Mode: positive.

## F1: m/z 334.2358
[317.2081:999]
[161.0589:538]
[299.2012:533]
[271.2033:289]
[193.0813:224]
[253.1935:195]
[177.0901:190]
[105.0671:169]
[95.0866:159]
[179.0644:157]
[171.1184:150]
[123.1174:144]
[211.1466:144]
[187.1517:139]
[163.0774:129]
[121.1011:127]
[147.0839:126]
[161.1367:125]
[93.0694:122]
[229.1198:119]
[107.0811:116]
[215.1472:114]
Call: C20H32NO3+; most likely C20H28O3 as [M+NH4]+. No structure assigned. tR 6.9 min.

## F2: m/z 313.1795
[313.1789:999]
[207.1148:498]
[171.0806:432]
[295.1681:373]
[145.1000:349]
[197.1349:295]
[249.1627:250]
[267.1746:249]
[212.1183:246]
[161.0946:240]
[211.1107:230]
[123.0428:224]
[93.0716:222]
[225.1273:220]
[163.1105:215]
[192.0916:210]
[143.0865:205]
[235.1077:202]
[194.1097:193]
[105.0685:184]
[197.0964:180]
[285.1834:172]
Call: Fragment formulas: 295.1681 C20H23O2+, 207.1148 C16H15+, 171.0806 C12H11O+, 145.1000 C11H13+. Ion formula C20H25O3+; adduct and structure open. tR 7.0 min.

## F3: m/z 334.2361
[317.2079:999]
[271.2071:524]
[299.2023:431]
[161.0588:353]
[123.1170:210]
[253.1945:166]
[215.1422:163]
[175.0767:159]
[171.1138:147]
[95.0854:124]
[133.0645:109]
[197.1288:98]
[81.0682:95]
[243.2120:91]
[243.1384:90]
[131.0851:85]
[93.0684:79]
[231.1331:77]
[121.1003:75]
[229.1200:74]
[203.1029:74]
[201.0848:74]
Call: Fragment formulas: 317.2079 C20H29O3+, 299.2023 C20H27O2+, 271.2071 C19H27O+, 161.0588 C10H9O2+. C20H32NO3+; most likely C20H28O3 as [M+NH4]+. No structure assigned. tR 6.9 min.

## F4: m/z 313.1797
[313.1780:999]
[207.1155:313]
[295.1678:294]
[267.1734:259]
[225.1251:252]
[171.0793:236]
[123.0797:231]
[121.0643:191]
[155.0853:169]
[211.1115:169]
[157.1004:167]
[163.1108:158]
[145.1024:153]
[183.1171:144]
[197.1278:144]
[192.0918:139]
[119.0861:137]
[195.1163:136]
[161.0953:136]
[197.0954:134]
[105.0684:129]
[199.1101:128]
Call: Main product ions: 295.1678 C20H23O2+, 267.1734 C19H23O+, 225.1251 C16H17O+, 207.1155 C16H15+, 171.0793 C12H11O+, 123.0797 C8H11O+. Best ion formula, uncertain: C20H25O3+. tR 7.0 min.

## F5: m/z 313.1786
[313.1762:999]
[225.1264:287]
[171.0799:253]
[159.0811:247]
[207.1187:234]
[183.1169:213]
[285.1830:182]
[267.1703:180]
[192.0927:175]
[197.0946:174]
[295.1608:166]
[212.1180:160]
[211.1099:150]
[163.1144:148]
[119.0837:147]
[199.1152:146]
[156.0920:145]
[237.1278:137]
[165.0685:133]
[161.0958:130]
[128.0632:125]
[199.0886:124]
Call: Assigned ions: 225.1264 C16H17O+, 171.0799 C12H11O+. Ion formula C20H25O3+; adduct and structure open. tR 6.8 min.

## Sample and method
Organism or sample type: Euphorbia abdelkuri
Instrument: Maxis II q-TOF
Preparation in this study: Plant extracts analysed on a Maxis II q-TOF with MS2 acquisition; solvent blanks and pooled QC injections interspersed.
Project: Various plant parts
